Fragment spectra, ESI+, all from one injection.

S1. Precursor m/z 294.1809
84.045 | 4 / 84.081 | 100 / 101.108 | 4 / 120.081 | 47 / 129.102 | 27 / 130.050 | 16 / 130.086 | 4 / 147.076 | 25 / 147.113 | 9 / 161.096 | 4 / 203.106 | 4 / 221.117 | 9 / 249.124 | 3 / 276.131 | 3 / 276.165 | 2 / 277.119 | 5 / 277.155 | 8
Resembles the [M+H]+ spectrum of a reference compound (NCCCCC(NC(=O)Cc1ccccc1)C(=O)O, m/z 265.1547); the precursor differs by +CH3N. (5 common, 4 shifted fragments) That gives C15H23N3O3 ([M+H]+). The formula is firmer than the structure. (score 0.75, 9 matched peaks). Retention time: 69 s.
Peak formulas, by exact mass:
84.081 C5H10N+
101.108 C5H13N2+ (loss of C10H11NO3)
120.081 C8H10N+ (loss of C7H14N2O3)
129.102 C6H13N2O+ (loss of C9H11NO2)
130.086 C6H12NO2+ (loss of C9H12N2O)
147.113 C6H15N2O2+ (loss of C9H9NO)
277.155 C15H21N2O3+ (loss of NH3)

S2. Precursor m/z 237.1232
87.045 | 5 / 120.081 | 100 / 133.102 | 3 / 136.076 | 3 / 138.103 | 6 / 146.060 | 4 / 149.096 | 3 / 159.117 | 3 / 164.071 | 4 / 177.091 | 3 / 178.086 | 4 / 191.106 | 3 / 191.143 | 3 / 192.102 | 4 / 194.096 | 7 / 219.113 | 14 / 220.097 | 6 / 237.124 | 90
C12H17N2O3+; most likely C12H16N2O3 as [M+H]+. No structure assigned. Class: Carboxylic acids and derivatives. Confidence 0.92. Retention time: 113 s.
Peak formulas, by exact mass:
87.045 C4H7O2+ (loss of C8H10N2O)
120.081 C8H10N+ (loss of C4H7NO3)
146.060 C9H8NO+ (loss of C3H9NO2)
164.071 C9H10NO2+ (loss of C3H7NO)
219.113 C12H15N2O2+ (loss of H2O)
220.097 C12H14NO3+ (loss of NH3)
237.124 C12H17N2O3+ (precursor)

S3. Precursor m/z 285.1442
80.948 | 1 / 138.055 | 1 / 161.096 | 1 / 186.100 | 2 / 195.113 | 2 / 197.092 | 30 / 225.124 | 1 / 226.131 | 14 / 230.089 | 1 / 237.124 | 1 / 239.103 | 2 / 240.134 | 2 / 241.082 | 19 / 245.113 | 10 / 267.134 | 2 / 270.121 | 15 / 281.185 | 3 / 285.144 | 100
Palythene, CC=CNC1=C(OC)C(=NCC(=O)O)CC(O)(CO)C1; C13H20N2O5, [M+H]+. No standard was run. Class: Carboxylic acids and derivatives. Confidence 0.95. Retention time: 69 s.
Peak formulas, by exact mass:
138.055 C7H8NO2+ (loss of C6H13NO3)
195.113 C10H15N2O2+ (loss of C3H6O3)
197.092 C9H13N2O3+ (loss of C4H8O2)
226.131 C11H18N2O3+•
239.103 C11H15N2O4+ (loss of C2H6O)
241.082 C10H13N2O5+ (loss of C3H8)
245.113 C10H17N2O5+ (loss of C3H4)
267.134 C13H19N2O4+ (loss of H2O)
270.121 C12H18N2O5+•
285.144 C13H21N2O5+ (precursor)
Candidates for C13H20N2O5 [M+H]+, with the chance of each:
Palythene, CC=CNC1=C(OC)C(=NCC(=O)O)CC(O)(CO)C1 0.95
none of these 0.05

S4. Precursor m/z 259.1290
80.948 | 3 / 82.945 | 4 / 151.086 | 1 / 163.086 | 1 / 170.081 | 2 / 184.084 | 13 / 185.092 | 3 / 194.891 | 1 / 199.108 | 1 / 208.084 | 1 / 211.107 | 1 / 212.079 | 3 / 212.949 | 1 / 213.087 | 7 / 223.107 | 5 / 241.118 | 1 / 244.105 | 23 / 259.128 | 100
C11H19N2O5+; most likely C11H18N2O5 as [M+H]+. No structure assigned. Confidence 0.99. Retention time: 39 s.
Peak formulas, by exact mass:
151.086 C8H11N2O+ (loss of C3H8O4)
163.086 C9H11N2O+ (loss of C2H8O4)
170.081 C8H12NO3+ (loss of C3H7NO2)
184.084 C8H12N2O3+•
185.092 C8H13N2O3+ (loss of C3H6O2)
199.108 C9H15N2O3+ (loss of C2H4O2)
211.107 C10H15N2O3+ (loss of CH4O2)
212.079 C9H12N2O4+•
213.087 C9H13N2O4+ (loss of C2H6O)
223.107 C11H15N2O3+ (loss of 2 H2O)
244.105 C10H16N2O5+•
259.128 C11H19N2O5+ (precursor)
Candidates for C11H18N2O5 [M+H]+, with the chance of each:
aplysiapalythine C, CN=C1CC(O)(CO)CC(NCC(=O)O)=C1OC 0.29
COC1=C(NC=C(O)CO)CC(O)(CO)CC1=N (in silico) 0.06
none of these 0.65

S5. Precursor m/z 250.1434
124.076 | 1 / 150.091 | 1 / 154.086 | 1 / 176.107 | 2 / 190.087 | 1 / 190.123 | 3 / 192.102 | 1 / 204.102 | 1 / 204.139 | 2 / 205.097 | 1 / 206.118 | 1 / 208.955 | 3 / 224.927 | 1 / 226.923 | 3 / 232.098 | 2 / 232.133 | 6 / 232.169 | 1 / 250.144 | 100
The ion is C14H20NO3+. Confidence 0.98. Retention time: 101 s.
Peak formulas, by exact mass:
124.076 C7H10NO+ (loss of C7H10O2)
154.086 C8H12NO2+ (loss of C6H8O)
176.107 C11H14NO+ (loss of C3H6O2)
190.087 C11H12NO2+ (loss of C3H8O)
190.123 C12H16NO+ (loss of C2H4O2)
192.102 C11H14NO2+ (loss of C3H6O)
204.102 C12H14NO2+ (loss of C2H6O)
204.139 C13H18NO+ (loss of CH2O2)
206.118 C12H16NO2+ (loss of C2H4O)
232.133 C14H18NO2+ (loss of H2O)
250.144 C14H20NO3+ (precursor)

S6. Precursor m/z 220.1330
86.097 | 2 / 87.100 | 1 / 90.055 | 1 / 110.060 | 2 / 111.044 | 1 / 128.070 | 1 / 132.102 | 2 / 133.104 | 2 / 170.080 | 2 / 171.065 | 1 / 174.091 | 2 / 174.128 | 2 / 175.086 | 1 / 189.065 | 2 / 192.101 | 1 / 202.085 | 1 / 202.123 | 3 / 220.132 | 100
The ion is C13H18NO2+. Confidence 0.98. Retention time: 93 s.
Peak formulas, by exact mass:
86.097 C5H12N+ (loss of C8H6O2)
90.055 C3H8NO2+ (loss of C10H10)
110.060 C6H8NO+ (loss of C7H10O)
111.044 C6H7O2+ (loss of C7H11N)
128.070 C6H10NO2+ (loss of C7H8)
132.102 C6H14NO2+ (loss of C7H4)
174.128 C12H16N+ (loss of CH2O2)
202.123 C13H16NO+ (loss of H2O)
220.132 C13H18NO2+ (precursor)

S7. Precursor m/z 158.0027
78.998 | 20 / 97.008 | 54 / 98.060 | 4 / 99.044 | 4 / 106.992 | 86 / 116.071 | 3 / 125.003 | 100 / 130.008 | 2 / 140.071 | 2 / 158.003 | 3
Unassigned. Retention time: 63 s.

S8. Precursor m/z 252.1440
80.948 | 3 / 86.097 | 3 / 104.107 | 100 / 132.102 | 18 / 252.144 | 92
Best ion formula, uncertain: C10H22NO6+. Confidence 0.80. Retention time: 37 s.
Peak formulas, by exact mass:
104.107 C5H14NO+ (loss of C5H8O5)
132.102 C6H14NO2+ (loss of C4H8O4)
252.144 C10H22NO6+ (precursor)

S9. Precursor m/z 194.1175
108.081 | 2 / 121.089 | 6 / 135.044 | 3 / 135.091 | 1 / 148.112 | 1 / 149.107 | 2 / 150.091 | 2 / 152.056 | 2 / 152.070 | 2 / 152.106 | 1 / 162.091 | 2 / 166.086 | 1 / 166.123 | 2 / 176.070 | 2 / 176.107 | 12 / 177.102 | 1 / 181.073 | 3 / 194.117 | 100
The ion is C11H16NO2+. Confidence 0.98. Retention time: 84 s.
Peak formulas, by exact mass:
108.081 C7H10N+ (loss of C4H6O2)
121.089 C8H11N+•
135.044 C8H7O2+ (loss of C3H9N)
148.112 C10H14N+ (loss of CH2O2)
150.091 C9H12NO+ (loss of C2H4O)
152.070 C8H10NO2+ (loss of C3H6)
166.086 C9H12NO2+ (loss of C2H4)
166.123 C10H16NO+ (loss of CO)
176.107 C11H14NO+ (loss of H2O)
194.117 C11H16NO2+ (precursor)

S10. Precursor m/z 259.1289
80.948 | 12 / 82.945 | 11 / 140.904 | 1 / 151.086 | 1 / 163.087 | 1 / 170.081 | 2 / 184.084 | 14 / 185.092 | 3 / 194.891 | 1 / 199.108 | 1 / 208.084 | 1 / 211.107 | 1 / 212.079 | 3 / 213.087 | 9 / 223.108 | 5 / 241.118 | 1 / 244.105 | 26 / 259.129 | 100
C11H19N2O5+; most likely C11H18N2O5 as [M+H]+. No structure assigned. Confidence 0.96. Retention time: 45 s.
Peak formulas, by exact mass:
151.086 C8H11N2O+ (loss of C3H8O4)
170.081 C8H12NO3+ (loss of C3H7NO2)
184.084 C8H12N2O3+•
185.092 C8H13N2O3+ (loss of C3H6O2)
199.108 C9H15N2O3+ (loss of C2H4O2)
211.107 C10H15N2O3+ (loss of CH4O2)
212.079 C9H12N2O4+•
213.087 C9H13N2O4+ (loss of C2H6O)
223.108 C11H15N2O3+ (loss of 2 H2O)
244.105 C10H16N2O5+•
259.129 C11H19N2O5+ (precursor)
Candidates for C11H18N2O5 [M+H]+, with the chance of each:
aplysiapalythine C, CN=C1CC(O)(CO)CC(NCC(=O)O)=C1OC 0.29
COC1=C(NC=C(O)CO)CC(O)(CO)CC1=N (in silico) 0.06
none of these 0.65

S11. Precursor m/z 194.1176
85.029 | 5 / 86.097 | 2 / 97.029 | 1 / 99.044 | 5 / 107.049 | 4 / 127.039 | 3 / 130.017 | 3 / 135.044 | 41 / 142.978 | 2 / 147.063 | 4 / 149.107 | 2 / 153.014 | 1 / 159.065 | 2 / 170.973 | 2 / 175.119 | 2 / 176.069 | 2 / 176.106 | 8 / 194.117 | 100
The ion is C11H16NO2+. Confidence 1.00. Retention time: 52 s.
Peak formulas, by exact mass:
85.029 C4H5O2+ (loss of C7H11N)
99.044 C5H7O2+ (loss of C6H9N)
107.049 C7H7O+ (loss of C4H9NO)
135.044 C8H7O2+ (loss of C3H9N)
176.106 C11H14NO+ (loss of H2O)
194.117 C11H16NO2+ (precursor)

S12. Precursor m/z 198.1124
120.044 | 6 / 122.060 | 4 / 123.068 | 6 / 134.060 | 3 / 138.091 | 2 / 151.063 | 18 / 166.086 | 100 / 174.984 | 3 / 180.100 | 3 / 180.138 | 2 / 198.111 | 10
The ion is C10H16NO3+. Confidence 1.00. Retention time: 117 s.
Peak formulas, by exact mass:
120.044 C7H6NO+ (loss of C3H10O2)
122.060 C7H8NO+ (loss of C3H8O2)
151.063 C8H9NO2+•
166.086 C9H12NO2+ (loss of CH4O)
198.111 C10H16NO3+ (precursor)

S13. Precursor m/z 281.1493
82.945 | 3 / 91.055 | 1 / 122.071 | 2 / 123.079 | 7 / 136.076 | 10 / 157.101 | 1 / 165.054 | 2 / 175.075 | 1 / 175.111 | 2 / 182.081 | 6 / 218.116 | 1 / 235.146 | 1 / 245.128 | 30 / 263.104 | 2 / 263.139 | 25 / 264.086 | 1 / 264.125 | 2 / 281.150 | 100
The ion is C14H21N2O4+. Confidence 1.00. Retention time: 112 s.
Peak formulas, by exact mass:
91.055 C7H7+ (loss of C7H14N2O4)
136.076 C8H10NO+ (loss of C6H11NO3)
157.101 C12H13+ (loss of C2H8N2O4)
165.054 C9H9O3+ (loss of C5H12N2O)
175.075 C11H11O2+ (loss of C3H10N2O2)
182.081 C9H12NO3+ (loss of C5H9NO)
245.128 C14H17N2O2+ (loss of 2 H2O)
263.139 C14H19N2O3+ (loss of H2O)
264.125 C14H18NO4+ (loss of NH3)
281.150 C14H21N2O4+ (precursor)

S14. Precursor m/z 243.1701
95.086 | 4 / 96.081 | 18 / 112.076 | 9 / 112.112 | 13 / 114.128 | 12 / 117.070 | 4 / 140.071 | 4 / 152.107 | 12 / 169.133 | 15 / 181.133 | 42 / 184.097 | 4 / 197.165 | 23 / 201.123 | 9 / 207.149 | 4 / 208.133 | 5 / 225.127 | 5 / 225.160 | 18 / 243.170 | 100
The ion is C12H23N2O3+. Confidence 0.98. Retention time: 69 s.
Peak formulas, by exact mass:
95.086 C7H11+ (loss of C5H12N2O3)
96.081 C6H10N+ (loss of C6H13NO3)
112.076 C6H10NO+ (loss of C6H13NO2)
112.112 C7H14N+ (loss of C5H9NO3)
114.128 C7H16N+ (loss of C5H7NO3)
117.070 C9H9+ (loss of C3H14N2O3)
140.071 C7H10NO2+ (loss of C5H13NO)
152.107 C9H14NO+ (loss of C3H9NO2)
169.133 C9H17N2O+ (loss of C3H6O2)
181.133 C10H17N2O+ (loss of C2H6O2)
184.097 C9H14NO3+ (loss of C3H9N)
197.165 C11H21N2O+ (loss of CH2O2)
201.123 C9H17N2O3+ (loss of C3H6)
207.149 C12H19N2O+ (loss of 2 H2O)
208.133 C12H18NO2+ (loss of H2O + NH3)
225.160 C12H21N2O2+ (loss of H2O)
243.170 C12H23N2O3+ (precursor)

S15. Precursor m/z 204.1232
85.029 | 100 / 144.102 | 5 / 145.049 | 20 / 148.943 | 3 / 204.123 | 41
The ion is C9H18NO4+. Confidence 1.00. Retention time: 40 s.
Peak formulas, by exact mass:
85.029 C4H5O2+ (loss of C5H13NO2)
144.102 C7H14NO2+ (loss of C2H4O2)
145.049 C6H9O4+ (loss of C3H9N)
204.123 C9H18NO4+ (precursor)

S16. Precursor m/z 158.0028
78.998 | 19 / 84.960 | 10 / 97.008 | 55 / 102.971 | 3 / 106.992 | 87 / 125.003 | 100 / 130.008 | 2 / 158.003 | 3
No annotation. Retention time: 52 s.

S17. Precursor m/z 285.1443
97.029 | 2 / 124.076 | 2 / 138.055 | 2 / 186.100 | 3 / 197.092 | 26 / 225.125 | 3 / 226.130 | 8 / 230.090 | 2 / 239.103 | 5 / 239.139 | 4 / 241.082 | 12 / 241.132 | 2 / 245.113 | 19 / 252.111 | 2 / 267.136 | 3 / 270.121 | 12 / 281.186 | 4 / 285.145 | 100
C13H21N2O5+; most likely C13H20N2O5 as [M+H]+. No structure assigned. Class: Carboxylic acids and derivatives. Confidence 0.86. Retention time: 58 s.
Peak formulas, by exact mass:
97.029 C5H5O2+ (loss of C8H16N2O3)
124.076 C7H10NO+ (loss of C6H11NO4)
138.055 C7H8NO2+ (loss of C6H13NO3)
197.092 C9H13N2O3+ (loss of C4H8O2)
239.103 C11H15N2O4+ (loss of C2H6O)
239.139 C12H19N2O3+ (loss of CH2O2)
241.082 C10H13N2O5+ (loss of C3H8)
245.113 C10H17N2O5+ (loss of C3H4)
270.121 C12H18N2O5+•
285.145 C13H21N2O5+ (precursor)
Candidates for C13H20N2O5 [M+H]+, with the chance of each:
Palythene, CC=CNC1=C(OC)C(=NCC(=O)O)CC(O)(CO)C1 0.48
none of these 0.52

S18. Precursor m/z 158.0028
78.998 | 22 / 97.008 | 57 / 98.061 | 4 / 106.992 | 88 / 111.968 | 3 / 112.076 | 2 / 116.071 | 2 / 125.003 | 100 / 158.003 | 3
Unassigned. Retention time: 86 s.

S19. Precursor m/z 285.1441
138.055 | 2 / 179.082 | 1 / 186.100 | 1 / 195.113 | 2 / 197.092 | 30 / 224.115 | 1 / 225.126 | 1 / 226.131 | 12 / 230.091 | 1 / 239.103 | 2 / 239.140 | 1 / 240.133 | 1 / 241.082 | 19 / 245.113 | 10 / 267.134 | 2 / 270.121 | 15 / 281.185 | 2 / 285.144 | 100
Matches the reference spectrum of Palythene. Formula C13H20N2O5, ion [M+H]+, structure CC=CNC1=C(OC)C(=NCC(=O)O)CC(O)(CO)C1. Alternative with the same formula: CCC=NC1=C(OC)C(=NCC(=O)O)CC(O)(CO)C1. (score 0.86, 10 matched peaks). Retention time: 75 s.
Peak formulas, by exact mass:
138.055 C7H8NO2+ (loss of C6H13NO3)
179.082 C9H11N2O2+ (loss of C4H10O3)
195.113 C10H15N2O2+ (loss of C3H6O3)
197.092 C9H13N2O3+ (loss of C4H8O2)
226.131 C11H18N2O3+•
239.103 C11H15N2O4+ (loss of C2H6O)
241.082 C10H13N2O5+ (loss of C3H8)
267.134 C13H19N2O4+ (loss of H2O)
270.121 C12H18N2O5+•
285.144 C13H21N2O5+ (precursor)

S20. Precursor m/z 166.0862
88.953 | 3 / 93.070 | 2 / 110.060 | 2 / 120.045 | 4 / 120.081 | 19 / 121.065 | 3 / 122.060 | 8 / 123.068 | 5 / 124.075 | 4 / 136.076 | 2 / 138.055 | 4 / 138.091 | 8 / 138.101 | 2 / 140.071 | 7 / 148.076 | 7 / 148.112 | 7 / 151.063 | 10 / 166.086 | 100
The ion is C9H12NO2+. Confidence 1.00. Retention time: 116 s.
Peak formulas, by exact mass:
93.070 C7H9+ (loss of C2H3NO2)
110.060 C6H8NO+ (loss of C3H4O)
120.045 C7H6NO+ (loss of C2H6O)
120.081 C8H10N+ (loss of CH2O2)
121.065 C8H9O+ (loss of CH3NO)
122.060 C7H8NO+ (loss of C2H4O)
123.068 C7H9NO+•
124.075 C7H10NO+ (loss of C2H2O)
136.076 C8H10NO+ (loss of CH2O)
138.055 C7H8NO2+ (loss of C2H4)
138.091 C8H12NO+ (loss of CO)
140.071 C7H10NO2+ (loss of C2H2)
148.076 C9H10NO+ (loss of H2O)
151.063 C8H9NO2+•
166.086 C9H12NO2+ (precursor)

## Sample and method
Source given for the study: environmental samples
Mass spectrometer: Q Exactive
Preparation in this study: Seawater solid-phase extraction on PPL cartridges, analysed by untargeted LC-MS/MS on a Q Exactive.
Extract: PPL solid-phase extraction
Material: coastal sea water DOM
Data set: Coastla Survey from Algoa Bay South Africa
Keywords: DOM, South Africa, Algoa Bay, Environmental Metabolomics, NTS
